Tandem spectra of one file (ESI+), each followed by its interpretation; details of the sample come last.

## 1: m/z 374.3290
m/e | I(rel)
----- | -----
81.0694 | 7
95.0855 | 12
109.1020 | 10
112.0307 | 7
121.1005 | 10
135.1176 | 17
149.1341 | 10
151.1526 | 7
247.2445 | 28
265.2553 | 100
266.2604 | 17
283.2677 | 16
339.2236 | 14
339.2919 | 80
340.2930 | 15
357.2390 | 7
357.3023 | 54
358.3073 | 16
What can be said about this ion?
Lipid MG 18:1 (C21H40O4, [M+NH4]+); chains and positions are not fixed. Confidence 0.92. Observed at 582 s.
Assigned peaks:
  81.0694 = C6H9+
  95.0855 = C7H11+
  109.1020 = C8H13+
  121.1005 = C9H13+
  135.1176 = C10H15+
  149.1341 = C11H17+
  247.2445 = C18H31+
  265.2553 = C18H33O+
  283.2677 = C18H35O2+ (loss of C3H9NO2)
  339.2919 = C21H39O3+ (loss of H2O + NH3)
  357.3023 = C21H41O4+ (loss of NH3)

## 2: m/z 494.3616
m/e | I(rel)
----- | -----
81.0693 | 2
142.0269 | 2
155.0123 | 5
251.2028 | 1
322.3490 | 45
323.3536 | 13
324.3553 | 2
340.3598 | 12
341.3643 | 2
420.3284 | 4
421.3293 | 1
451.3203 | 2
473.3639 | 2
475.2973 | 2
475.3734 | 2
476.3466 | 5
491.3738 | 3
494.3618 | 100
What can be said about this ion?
C25H52NO6P, [M+H]+: LPE O-20:1 or an isomer (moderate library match). Observed at 574 s.
Assigned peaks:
  322.3490 = C22H44N+
  340.3598 = C22H46NO+
  420.3284 = C22H47NO4P+ (loss of C3H6O2)
  494.3618 = precursor

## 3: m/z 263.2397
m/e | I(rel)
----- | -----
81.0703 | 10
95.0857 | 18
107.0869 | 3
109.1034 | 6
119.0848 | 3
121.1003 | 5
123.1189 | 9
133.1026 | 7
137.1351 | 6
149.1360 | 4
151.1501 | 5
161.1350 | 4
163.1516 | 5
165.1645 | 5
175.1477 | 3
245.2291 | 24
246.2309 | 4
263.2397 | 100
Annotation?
Composition C18H31O+; not identified further. Likely class: Fatty Acyls. May be an in-source fragment. Confidence 1.00. Observed at 548 s.
Assigned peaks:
  81.0703 = C6H9+
  95.0857 = C7H11+
  107.0869 = C8H11+
  109.1034 = C8H13+
  119.0848 = C9H11+
  121.1003 = C9H13+
  123.1189 = C9H15+
  133.1026 = C10H13+
  137.1351 = C10H17+
  151.1501 = C11H19+
  161.1350 = C12H17+
  165.1645 = C12H21+ (loss of C6H10O)
  175.1477 = C13H19+ (loss of C5H12O)
  245.2291 = C18H29+ (loss of H2O)
  263.2397 = precursor

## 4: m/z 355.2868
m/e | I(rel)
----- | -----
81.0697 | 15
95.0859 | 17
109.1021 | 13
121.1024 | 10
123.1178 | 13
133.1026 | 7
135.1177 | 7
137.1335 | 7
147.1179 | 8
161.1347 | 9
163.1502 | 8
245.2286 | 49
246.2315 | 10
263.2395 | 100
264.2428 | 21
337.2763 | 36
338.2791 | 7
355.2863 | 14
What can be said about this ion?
C21H38O4, seen as [M+H]+: MG 18:2. Observed at 548 s.
Assigned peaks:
  81.0697 = C6H9+
  95.0859 = C7H11+
  109.1021 = C8H13+
  121.1024 = C9H13+
  123.1178 = C9H15+
  133.1026 = C10H13+
  135.1177 = C10H15+
  137.1335 = C10H17+
  147.1179 = C11H15+
  161.1347 = C12H17+
  163.1502 = C12H19+
  245.2286 = C18H29+
  263.2395 = C18H31O+ (loss of C3H8O3)
  355.2863 = precursor

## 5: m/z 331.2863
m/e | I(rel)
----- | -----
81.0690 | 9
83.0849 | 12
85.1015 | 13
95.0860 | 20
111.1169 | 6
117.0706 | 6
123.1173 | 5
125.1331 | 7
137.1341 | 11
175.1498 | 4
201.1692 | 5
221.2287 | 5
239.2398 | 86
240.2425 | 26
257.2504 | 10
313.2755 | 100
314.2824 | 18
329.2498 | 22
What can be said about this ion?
Composition C19H39O4+; not identified further. Confidence 1.00. Observed at 577 s.
Assigned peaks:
  81.0690 = C6H9+
  83.0849 = C6H11+
  85.1015 = C6H13+
  95.0860 = C7H11+
  111.1169 = C8H15+
  117.0706 = C9H9+
  123.1173 = C9H15+
  125.1331 = C9H17+
  137.1341 = C10H17+
  175.1498 = C13H19+
  221.2287 = C16H29+
  239.2398 = C16H31O+ (loss of C3H8O3)
  257.2504 = C16H33O2+ (loss of C3H6O2)
  313.2755 = C19H37O3+ (loss of H2O)

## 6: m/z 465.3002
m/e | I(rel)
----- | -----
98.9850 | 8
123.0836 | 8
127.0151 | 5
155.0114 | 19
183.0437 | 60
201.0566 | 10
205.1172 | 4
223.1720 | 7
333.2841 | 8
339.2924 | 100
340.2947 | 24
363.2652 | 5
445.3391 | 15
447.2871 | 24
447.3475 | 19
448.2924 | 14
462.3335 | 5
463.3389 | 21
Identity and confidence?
Ion C23H46O7P+, likely [M+H]+ of C23H45O7P; structure open. Likely class: Glycerophospholipids. Confidence 0.94. Observed at 544 s.
Assigned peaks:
  98.9850 = H4O4P+
  127.0151 = C2H8O4P+
  155.0114 = C3H8O5P+
  223.1720 = C14H23O2+
  333.2841 = C22H37O2+
  339.2924 = C21H39O3+
  363.2652 = C19H40O4P+
  447.2871 = C23H44O6P+ (loss of H2O)
Ranked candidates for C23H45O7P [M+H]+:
  CCCCCCCCC=CCCCCCCCC(=O)OCC(O)COP(=O)(O)OCC, p=0.50
  CCCCCCCCC=CCCCCCCCC(=O)OCC(O)COP(=O)(OC)OC, p=0.18
  none of these, p=0.32

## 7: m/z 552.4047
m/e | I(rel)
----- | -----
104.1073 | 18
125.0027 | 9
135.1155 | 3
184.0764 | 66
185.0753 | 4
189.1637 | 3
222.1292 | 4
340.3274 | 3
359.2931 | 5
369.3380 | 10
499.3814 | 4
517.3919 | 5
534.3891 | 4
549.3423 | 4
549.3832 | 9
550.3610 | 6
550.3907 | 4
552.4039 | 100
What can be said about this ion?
[M+H]+ of LPC 20:0, C28H58NO7P (rule-based lipid annotation). Observed at 564 s.
Assigned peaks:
  104.1073 = C5H14NO+
  189.1637 = C14H21+
  369.3380 = C23H45O3+
  499.3814 = C25H56O7P+ (loss of C3H3N)
  552.4039 = precursor

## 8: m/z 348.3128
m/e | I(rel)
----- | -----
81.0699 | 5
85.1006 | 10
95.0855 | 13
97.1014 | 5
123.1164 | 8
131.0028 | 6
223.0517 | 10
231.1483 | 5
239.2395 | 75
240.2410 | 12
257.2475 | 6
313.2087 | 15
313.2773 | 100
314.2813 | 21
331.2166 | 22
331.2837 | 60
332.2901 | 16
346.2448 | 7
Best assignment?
Level 3: C19H38O4 | [M+NH4]+ | MG 16:0 or isomer. Observed at 576 s.
Assigned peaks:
  81.0699 = C6H9+
  85.1006 = C6H13+
  95.0855 = C7H11+
  97.1014 = C7H13+
  123.1164 = C9H15+
  239.2395 = C16H31O+
  257.2475 = C16H33O2+ (loss of C3H9NO2)
  313.2773 = C19H37O3+ (loss of H2O + NH3)
  331.2837 = C19H39O4+ (loss of NH3)

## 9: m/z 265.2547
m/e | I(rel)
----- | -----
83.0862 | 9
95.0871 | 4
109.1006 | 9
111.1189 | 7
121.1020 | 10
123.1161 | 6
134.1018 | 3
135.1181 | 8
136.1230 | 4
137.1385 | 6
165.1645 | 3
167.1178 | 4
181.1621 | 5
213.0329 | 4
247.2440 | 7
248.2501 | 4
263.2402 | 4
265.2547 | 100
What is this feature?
Composition C18H33O+; not identified further. May be an in-source fragment. Confidence 0.98. Observed at 582 s.
Assigned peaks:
  83.0862 = C6H11+
  95.0871 = C7H11+
  109.1006 = C8H13+
  111.1189 = C8H15+
  121.1020 = C9H13+
  123.1161 = C9H15+
  135.1181 = C10H15+
  165.1645 = C12H21+
  181.1621 = C12H21O+ (loss of C6H12)
  247.2440 = C18H31+ (loss of H2O)
  265.2547 = precursor

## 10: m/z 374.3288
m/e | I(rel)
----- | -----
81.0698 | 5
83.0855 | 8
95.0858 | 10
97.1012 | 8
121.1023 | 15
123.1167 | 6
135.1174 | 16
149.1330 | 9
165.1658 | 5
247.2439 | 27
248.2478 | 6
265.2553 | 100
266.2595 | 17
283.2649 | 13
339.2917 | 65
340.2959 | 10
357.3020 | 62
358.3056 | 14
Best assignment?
Lipid MG 18:1 (C21H40O4, [M+NH4]+); chains and positions are not fixed. Confidence 0.93. Observed at 589 s.
Assigned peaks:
  81.0698 = C6H9+
  83.0855 = C6H11+
  95.0858 = C7H11+
  97.1012 = C7H13+
  121.1023 = C9H13+
  123.1167 = C9H15+
  135.1174 = C10H15+
  149.1330 = C11H17+
  165.1658 = C12H21+
  247.2439 = C18H31+
  265.2553 = C18H33O+
  283.2649 = C18H35O2+ (loss of C3H9NO2)
  339.2917 = C21H39O3+ (loss of H2O + NH3)
  357.3020 = C21H41O4+ (loss of NH3)

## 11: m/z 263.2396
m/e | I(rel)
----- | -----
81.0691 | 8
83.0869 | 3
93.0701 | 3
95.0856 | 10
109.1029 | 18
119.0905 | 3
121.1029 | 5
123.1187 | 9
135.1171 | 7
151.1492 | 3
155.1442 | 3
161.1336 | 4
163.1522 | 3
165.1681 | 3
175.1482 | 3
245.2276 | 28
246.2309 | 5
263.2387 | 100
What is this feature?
Composition C18H31O+; not identified further. May be an in-source fragment. Confidence 1.00. Observed at 550 s.
Assigned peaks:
  81.0691 = C6H9+
  83.0869 = C6H11+
  93.0701 = C7H9+
  95.0856 = C7H11+
  109.1029 = C8H13+
  121.1029 = C9H13+
  123.1187 = C9H15+
  135.1171 = C10H15+
  151.1492 = C11H19+
  155.1442 = C10H19O+
  161.1336 = C12H17+
  175.1482 = C13H19+ (loss of C5H12O)
  245.2276 = C18H29+ (loss of H2O)
  263.2387 = precursor

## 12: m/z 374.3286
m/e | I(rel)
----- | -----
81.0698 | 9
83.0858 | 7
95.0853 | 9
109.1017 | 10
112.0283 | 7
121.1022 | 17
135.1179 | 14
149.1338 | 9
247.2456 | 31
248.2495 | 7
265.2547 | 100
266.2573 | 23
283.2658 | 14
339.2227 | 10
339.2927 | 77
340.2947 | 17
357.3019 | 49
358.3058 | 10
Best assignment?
Lipid MG 18:1 (C21H40O4, [M+NH4]+); chains and positions are not fixed. Confidence 0.93. Observed at 581 s.
Assigned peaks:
  81.0698 = C6H9+
  83.0858 = C6H11+
  95.0853 = C7H11+
  109.1017 = C8H13+
  121.1022 = C9H13+
  135.1179 = C10H15+
  149.1338 = C11H17+
  247.2456 = C18H31+
  265.2547 = C18H33O+
  283.2658 = C18H35O2+ (loss of C3H9NO2)
  339.2927 = C21H39O3+ (loss of H2O + NH3)
  357.3019 = C21H41O4+ (loss of NH3)

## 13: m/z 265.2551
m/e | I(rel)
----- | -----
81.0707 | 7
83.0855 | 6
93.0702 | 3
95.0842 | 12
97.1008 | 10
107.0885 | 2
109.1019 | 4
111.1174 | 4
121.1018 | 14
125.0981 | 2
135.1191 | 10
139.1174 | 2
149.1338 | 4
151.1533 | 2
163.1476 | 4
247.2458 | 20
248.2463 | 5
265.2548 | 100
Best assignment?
Composition C18H33O+; not identified further. Likely class: Fatty Acyls. May be an in-source fragment. Confidence 1.00. Observed at 589 s.
Assigned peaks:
  81.0707 = C6H9+
  83.0855 = C6H11+
  93.0702 = C7H9+
  97.1008 = C7H13+
  109.1019 = C8H13+
  111.1174 = C8H15+
  121.1018 = C9H13+
  125.0981 = C8H13O+
  135.1191 = C10H15+
  149.1338 = C11H17+
  163.1476 = C12H19+
  247.2458 = C18H31+ (loss of H2O)
  265.2548 = precursor

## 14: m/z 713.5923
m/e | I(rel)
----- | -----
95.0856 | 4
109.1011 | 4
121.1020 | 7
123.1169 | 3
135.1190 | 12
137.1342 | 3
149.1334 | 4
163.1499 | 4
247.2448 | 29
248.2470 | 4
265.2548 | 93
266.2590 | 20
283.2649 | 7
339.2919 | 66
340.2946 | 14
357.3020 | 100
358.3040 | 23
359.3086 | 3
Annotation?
Composition C42H81O8+; not identified further. Confidence 0.99. Observed at 589 s.
Assigned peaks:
  121.1020 = C9H13+
  135.1190 = C10H15+
  149.1334 = C11H17+
  247.2448 = C18H31+
  265.2548 = C18H33O+
  283.2649 = C18H35O2+
  339.2919 = C21H39O3+
  357.3020 = C21H41O4+

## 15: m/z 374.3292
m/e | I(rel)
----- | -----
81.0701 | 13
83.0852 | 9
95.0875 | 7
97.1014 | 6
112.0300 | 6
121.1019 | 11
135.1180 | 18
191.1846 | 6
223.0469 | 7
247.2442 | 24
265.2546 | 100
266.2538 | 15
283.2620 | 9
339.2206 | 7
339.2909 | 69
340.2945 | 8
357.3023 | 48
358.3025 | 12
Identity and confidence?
Lipid MG 18:1 (C21H40O4, [M+NH4]+); chains and positions are not fixed. Confidence 0.92. Observed at 583 s.
Assigned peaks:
  81.0701 = C6H9+
  83.0852 = C6H11+
  95.0875 = C7H11+
  97.1014 = C7H13+
  121.1019 = C9H13+
  135.1180 = C10H15+
  247.2442 = C18H31+
  265.2546 = C18H33O+
  283.2620 = C18H35O2+ (loss of C3H9NO2)
  339.2909 = C21H39O3+ (loss of H2O + NH3)
  357.3023 = C21H41O4+ (loss of NH3)

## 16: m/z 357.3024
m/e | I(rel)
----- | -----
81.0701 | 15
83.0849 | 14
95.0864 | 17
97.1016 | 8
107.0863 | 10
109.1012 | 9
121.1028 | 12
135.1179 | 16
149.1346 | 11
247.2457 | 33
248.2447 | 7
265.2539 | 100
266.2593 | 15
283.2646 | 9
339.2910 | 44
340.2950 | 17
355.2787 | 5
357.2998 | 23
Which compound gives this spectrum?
C21H40O4, seen as [M+H]+: MG 18:1. Possibly an in-source product of scan 12. Observed at 579 s.
Assigned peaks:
  81.0701 = C6H9+
  83.0849 = C6H11+
  95.0864 = C7H11+
  97.1016 = C7H13+
  107.0863 = C8H11+
  109.1012 = C8H13+
  121.1028 = C9H13+
  135.1179 = C10H15+
  149.1346 = C11H17+
  247.2457 = C18H31+
  265.2539 = C18H33O+ (loss of C3H8O3)
  283.2646 = C18H35O2+ (loss of C3H6O2)
  339.2910 = C21H39O3+ (loss of H2O)
  357.2998 = precursor

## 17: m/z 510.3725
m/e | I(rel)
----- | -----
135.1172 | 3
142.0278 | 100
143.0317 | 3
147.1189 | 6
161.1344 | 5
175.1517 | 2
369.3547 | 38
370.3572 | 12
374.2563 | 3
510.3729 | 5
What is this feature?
C29H52NO4P, [M+H]+: CC(C)CCCC(C)C1CCC2C3CC=C4CC(OP(=O)(O)OCCN)CCC4(C)C3CCC12C or an isomer (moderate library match). Observed at 552 s.
Assigned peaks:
  135.1172 = C10H15+
  142.0278 = C2H9NO4P+
  147.1189 = C11H15+
  161.1344 = C12H17+
  369.3547 = C27H45+
  510.3729 = precursor

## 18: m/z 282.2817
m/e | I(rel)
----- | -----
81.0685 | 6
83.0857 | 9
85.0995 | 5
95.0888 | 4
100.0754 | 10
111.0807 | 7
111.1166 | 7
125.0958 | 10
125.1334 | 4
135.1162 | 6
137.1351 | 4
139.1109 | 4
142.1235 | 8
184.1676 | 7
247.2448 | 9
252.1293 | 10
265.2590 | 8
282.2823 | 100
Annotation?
Composition C18H36NO+; not identified further. Confidence 0.93. Observed at 578 s.
Assigned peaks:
  83.0857 = C6H11+
  100.0754 = C5H10NO+
  111.0807 = C7H11O+
  111.1166 = C8H15+
  125.0958 = C8H13O+
  125.1334 = C9H17+
  135.1162 = C10H15+
  137.1351 = C10H17+
  139.1109 = C9H15O+
  142.1235 = C8H16NO+
  247.2448 = C18H31+ (loss of H2O + NH3)
  282.2823 = precursor

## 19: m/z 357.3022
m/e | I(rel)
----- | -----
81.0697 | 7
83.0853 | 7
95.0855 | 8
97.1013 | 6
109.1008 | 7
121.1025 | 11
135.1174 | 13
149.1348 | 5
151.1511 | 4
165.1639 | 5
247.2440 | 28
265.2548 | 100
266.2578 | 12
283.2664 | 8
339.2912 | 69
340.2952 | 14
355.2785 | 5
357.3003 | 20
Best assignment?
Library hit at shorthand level: MG 18:1 | C21H40O4 | [M+H]+. May be an in-source fragment of scan 15. Observed at 582 s.
Assigned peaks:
  81.0697 = C6H9+
  83.0853 = C6H11+
  95.0855 = C7H11+
  97.1013 = C7H13+
  109.1008 = C8H13+
  121.1025 = C9H13+
  135.1174 = C10H15+
  149.1348 = C11H17+
  151.1511 = C11H19+
  165.1639 = C12H21+
  247.2440 = C18H31+
  265.2548 = C18H33O+ (loss of C3H8O3)
  283.2664 = C18H35O2+ (loss of C3H6O2)
  339.2912 = C21H39O3+ (loss of H2O)
  357.3003 = precursor

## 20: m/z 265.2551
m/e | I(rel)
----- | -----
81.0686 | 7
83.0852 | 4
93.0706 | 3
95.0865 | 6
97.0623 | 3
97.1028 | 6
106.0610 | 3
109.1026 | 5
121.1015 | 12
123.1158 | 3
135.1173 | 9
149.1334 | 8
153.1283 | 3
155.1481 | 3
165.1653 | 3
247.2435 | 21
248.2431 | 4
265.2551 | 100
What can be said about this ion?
Composition C18H33O+; not identified further. May be an in-source fragment. Confidence 0.99. Observed at 587 s.
Assigned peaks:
  81.0686 = C6H9+
  83.0852 = C6H11+
  93.0706 = C7H9+
  95.0865 = C7H11+
  97.1028 = C7H13+
  109.1026 = C8H13+
  121.1015 = C9H13+
  135.1173 = C10H15+
  149.1334 = C11H17+
  153.1283 = C10H17O+
  165.1653 = C12H21+
  247.2435 = C18H31+ (loss of H2O)
  265.2551 = precursor

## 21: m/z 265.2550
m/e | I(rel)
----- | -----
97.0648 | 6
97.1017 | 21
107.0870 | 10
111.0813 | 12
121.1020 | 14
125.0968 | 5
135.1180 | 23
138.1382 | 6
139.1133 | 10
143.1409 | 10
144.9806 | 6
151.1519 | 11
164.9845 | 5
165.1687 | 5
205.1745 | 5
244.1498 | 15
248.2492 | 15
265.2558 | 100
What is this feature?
Composition C18H33O+; not identified further. May be an in-source fragment. Confidence 0.97. Observed at 583 s.
Assigned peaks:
  97.0648 = C6H9O+
  97.1017 = C7H13+
  107.0870 = C8H11+
  111.0813 = C7H11O+
  121.1020 = C9H13+
  125.0968 = C8H13O+
  135.1180 = C10H15+
  139.1133 = C9H15O+
  265.2558 = precursor

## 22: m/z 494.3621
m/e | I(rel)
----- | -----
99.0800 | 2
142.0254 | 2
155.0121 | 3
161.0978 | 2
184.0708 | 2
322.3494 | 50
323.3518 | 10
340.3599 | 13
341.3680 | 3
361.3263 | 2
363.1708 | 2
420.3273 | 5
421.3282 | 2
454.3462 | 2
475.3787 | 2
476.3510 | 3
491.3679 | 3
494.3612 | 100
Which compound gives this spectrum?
[M+H]+ of C25H52NO6P. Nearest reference: LPE O-20:1; the fit is partial. The chain is known only by its carbons and double bonds. Observed at 573 s.
Assigned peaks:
  322.3494 = C22H44N+
  340.3599 = C22H46NO+
  420.3273 = C22H47NO4P+ (loss of C3H6O2)
  476.3510 = C25H51NO5P+ (loss of H2O)
  494.3612 = precursor

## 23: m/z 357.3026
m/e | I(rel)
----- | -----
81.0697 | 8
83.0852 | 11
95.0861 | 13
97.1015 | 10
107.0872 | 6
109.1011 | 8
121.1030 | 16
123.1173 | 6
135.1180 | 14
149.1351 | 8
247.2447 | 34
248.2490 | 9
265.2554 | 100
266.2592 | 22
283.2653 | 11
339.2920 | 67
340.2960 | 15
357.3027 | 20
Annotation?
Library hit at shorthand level: MG 18:1 | C21H40O4 | [M+H]+. The chain is known only by its carbons and double bonds. Observed at 580 s.
Assigned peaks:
  81.0697 = C6H9+
  83.0852 = C6H11+
  95.0861 = C7H11+
  97.1015 = C7H13+
  107.0872 = C8H11+
  109.1011 = C8H13+
  121.1030 = C9H13+
  123.1173 = C9H15+
  135.1180 = C10H15+
  149.1351 = C11H17+
  247.2447 = C18H31+
  265.2554 = C18H33O+ (loss of C3H8O3)
  283.2653 = C18H35O2+ (loss of C3H6O2)
  339.2920 = C21H39O3+ (loss of H2O)
  357.3027 = precursor

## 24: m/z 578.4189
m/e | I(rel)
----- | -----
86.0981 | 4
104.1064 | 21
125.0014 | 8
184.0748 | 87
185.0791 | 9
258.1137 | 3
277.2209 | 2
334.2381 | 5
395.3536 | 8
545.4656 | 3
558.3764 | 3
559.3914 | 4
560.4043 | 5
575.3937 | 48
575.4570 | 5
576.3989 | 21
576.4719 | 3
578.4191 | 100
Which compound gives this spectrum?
Lipid: LPC 22:1 (C30H60NO7P, [M+H]+). Observed at 572 s.
Assigned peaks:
  86.0981 = C5H12N+
  104.1064 = C5H14NO+
  125.0014 = C2H6O4P+
  184.0748 = C5H15NO4P+
  395.3536 = C25H47O3+
  578.4191 = precursor

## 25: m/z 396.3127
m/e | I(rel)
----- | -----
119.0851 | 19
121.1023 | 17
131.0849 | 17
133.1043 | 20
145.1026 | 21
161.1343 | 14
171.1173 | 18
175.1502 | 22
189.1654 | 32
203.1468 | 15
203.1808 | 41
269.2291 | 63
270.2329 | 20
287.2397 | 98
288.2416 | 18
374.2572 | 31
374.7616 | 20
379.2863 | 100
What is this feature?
Ion C23H42NO4+, likely [M+NH4]+ of C23H38O4; structure open. Confidence 0.93. Observed at 545 s.
Assigned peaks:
  119.0851 = C9H11+
  121.1023 = C9H13+
  131.0849 = C10H11+
  145.1026 = C11H13+
  161.1343 = C12H17+
  171.1173 = C13H15+
  175.1502 = C13H19+
  189.1654 = C14H21+
  203.1468 = C14H19O+
  203.1808 = C15H23+
  269.2291 = C20H29+
  287.2397 = C20H31O+
  379.2863 = C23H39O4+ (loss of NH3)

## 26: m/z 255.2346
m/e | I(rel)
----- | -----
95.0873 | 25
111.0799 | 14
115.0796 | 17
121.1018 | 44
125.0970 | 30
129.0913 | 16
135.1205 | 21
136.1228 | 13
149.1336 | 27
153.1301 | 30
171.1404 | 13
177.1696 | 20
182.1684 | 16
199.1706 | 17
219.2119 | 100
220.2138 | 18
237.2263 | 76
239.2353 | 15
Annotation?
Composition C16H31O2+; not identified further. Confidence 0.95. Observed at 571 s.
Assigned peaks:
  95.0873 = C7H11+
  111.0799 = C7H11O+
  121.1018 = C9H13+
  125.0970 = C8H13O+
  129.0913 = C7H13O2+
  153.1301 = C10H17O+
  171.1404 = C10H19O2+ (loss of C6H12)
  199.1706 = C12H23O2+ (loss of C4H8)
  219.2119 = C16H27+ (loss of 2 H2O)
Ranked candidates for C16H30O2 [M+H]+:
  5-hexadecanolide, CCCCCCCCCCCC1CCCC(=O)O1, p=0.14
  7-decyloxepan-2-one, CCCCCCCCCCC1CCCCC(=O)O1, p=0.05
  none of these, p=0.81

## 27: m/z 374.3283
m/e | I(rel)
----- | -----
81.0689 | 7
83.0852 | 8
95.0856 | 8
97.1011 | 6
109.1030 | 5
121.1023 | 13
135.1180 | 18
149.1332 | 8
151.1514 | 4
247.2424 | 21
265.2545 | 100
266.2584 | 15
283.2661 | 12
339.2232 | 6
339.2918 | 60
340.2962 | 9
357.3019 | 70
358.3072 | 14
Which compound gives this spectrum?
Lipid MG 18:1 (C21H40O4, [M+NH4]+); chains and positions are not fixed. Confidence 0.93. Observed at 591 s.
Assigned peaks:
  81.0689 = C6H9+
  83.0852 = C6H11+
  95.0856 = C7H11+
  97.1011 = C7H13+
  109.1030 = C8H13+
  121.1023 = C9H13+
  135.1180 = C10H15+
  149.1332 = C11H17+
  247.2424 = C18H31+
  265.2545 = C18H33O+
  283.2661 = C18H35O2+ (loss of C3H9NO2)
  339.2918 = C21H39O3+ (loss of H2O + NH3)
  357.3019 = C21H41O4+ (loss of NH3)

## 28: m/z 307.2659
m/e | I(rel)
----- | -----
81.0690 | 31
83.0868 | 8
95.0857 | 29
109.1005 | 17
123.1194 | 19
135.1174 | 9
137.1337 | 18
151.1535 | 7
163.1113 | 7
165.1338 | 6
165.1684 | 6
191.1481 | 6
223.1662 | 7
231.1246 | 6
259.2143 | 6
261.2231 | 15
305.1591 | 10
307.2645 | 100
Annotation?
Composition C20H35O2+; not identified further. Confidence 0.96. Observed at 562 s.
Assigned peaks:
  81.0690 = C6H9+
  83.0868 = C6H11+
  95.0857 = C7H11+
  109.1005 = C8H13+
  123.1194 = C9H15+
  135.1174 = C10H15+
  137.1337 = C10H17+
  163.1113 = C11H15O+
  261.2231 = C18H29O+ (loss of C2H6O)
  307.2645 = precursor

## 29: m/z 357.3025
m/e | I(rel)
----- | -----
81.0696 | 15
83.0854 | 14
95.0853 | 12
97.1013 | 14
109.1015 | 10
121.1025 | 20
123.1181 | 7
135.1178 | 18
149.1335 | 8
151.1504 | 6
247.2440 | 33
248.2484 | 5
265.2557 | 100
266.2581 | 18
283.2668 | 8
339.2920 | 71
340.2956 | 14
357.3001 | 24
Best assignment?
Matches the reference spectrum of MG 18:1: C21H40O4, ion [M+H]+. The chain is known only by its carbons and double bonds. Observed at 581 s.
Assigned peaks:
  81.0696 = C6H9+
  83.0854 = C6H11+
  95.0853 = C7H11+
  97.1013 = C7H13+
  109.1015 = C8H13+
  121.1025 = C9H13+
  123.1181 = C9H15+
  135.1178 = C10H15+
  149.1335 = C11H17+
  151.1504 = C11H19+
  247.2440 = C18H31+
  265.2557 = C18H33O+ (loss of C3H8O3)
  283.2668 = C18H35O2+ (loss of C3H6O2)
  339.2920 = C21H39O3+ (loss of H2O)
  357.3001 = precursor

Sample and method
Source: Mus musculus
MS platform: maXis
Preparation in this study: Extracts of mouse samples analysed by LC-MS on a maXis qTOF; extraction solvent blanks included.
Sample metadata: model: MUP-uPA; genotype: Cd8a knockout
Dataset: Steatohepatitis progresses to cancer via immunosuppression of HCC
